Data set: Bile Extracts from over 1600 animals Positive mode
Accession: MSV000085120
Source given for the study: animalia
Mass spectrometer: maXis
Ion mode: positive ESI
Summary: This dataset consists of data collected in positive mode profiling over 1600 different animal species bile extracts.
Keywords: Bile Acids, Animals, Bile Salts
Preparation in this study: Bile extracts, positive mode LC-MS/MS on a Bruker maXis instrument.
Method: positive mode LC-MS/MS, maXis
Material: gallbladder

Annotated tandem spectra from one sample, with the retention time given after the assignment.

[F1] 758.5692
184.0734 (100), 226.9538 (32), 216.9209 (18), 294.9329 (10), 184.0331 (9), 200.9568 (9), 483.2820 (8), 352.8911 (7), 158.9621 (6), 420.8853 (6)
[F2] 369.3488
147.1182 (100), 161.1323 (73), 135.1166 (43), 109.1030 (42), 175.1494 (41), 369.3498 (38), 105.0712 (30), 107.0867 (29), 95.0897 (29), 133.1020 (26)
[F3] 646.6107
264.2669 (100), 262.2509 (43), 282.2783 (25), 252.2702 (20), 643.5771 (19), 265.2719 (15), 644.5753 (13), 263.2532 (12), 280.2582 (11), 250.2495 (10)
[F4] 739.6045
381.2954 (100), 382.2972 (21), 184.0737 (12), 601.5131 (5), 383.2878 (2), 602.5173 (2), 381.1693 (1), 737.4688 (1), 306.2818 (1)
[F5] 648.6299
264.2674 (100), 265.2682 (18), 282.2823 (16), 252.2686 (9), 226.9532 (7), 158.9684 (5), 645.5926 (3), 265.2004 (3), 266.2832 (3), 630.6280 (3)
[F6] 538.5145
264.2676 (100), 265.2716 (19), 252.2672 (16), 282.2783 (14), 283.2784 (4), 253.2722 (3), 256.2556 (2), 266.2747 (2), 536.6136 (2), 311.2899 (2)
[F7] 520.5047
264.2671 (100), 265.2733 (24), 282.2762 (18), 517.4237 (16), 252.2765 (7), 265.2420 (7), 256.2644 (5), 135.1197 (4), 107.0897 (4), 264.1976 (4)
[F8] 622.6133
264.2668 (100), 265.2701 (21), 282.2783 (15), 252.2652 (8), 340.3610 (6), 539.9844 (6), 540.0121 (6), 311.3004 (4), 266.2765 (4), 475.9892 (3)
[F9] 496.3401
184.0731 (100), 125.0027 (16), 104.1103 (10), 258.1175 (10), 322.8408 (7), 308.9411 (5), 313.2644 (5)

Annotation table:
F1 (758.5692): phosphatidylcholine; PC 34:2; C42H80NO8P; [M+H]+. Sum composition; the individual chains are not resolved. RT = 10.44 min.
Assigned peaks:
  184.0734: C5H15NO4P+
F2 (369.3488): Ion formula C27H45+; adduct and structure open. RT = 9.18 min.
Assigned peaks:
  105.0712: C8H9+
  107.0867: C8H11+
  133.1020: C10H13+
  135.1166: C10H15+
  147.1182: C11H15+
  161.1323: C12H17+
  175.1494: C13H19+
  369.3498: C27H45+ precursor
F3 (646.6107): ceramide; Cer 42:3;O2; C42H79NO3; [M+H]+. Only the total of carbons and double bonds is known. RT = 10.70 min.
Assigned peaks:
  252.2702: C17H34N+
  282.2783: C18H36NO+
F4 (739.6045): Ion formula C42H84NaO8+; adduct and structure open. (p = 0.96). RT = 7.70 min.
Assigned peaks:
  381.2954: C21H42NaO4+
F5 (648.6299): Cer 18:1;O2/24:1, C42H81NO3, [M+H]+; ceramide by its class-specific fragments. RT = 11.38 min.
Assigned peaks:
  252.2686: C17H34N+
  264.2674: C18H34N+
  282.2823: C18H36NO+
F6 (538.5145): Cer 18:1;O2/16:0, C34H67NO3, [M+H]+; ceramide by its class-specific fragments. Double-bond positions are not determined. RT = 9.35 min.
Assigned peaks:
  252.2672: C17H34N+
  264.2676: C18H34N+
  282.2783: C18H36NO+
F7 (520.5047): Fragments are those of a ceramide. Mass fits Cer 18:1;O2/16:0, C34H67NO3, as [M+H-H2O]+. RT = 9.40 min.
Assigned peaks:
  256.2644: C16H34NO+
  264.2671: C18H34N+
F8 (622.6133): ceramide; Cer 18:1;O2/22:0; C40H79NO3; [M+H]+. Double-bond positions are not determined. RT = 11.62 min.
Assigned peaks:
  282.2783: C18H36NO+
  340.3610: C22H46NO+
F9 (496.3401): Ion formula C24H51NO7P+; adduct and structure open. Likely class: Glycerophospholipids. (p = 0.99). RT = 12.43 min.
Assigned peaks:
  184.0731: C5H15NO4P+
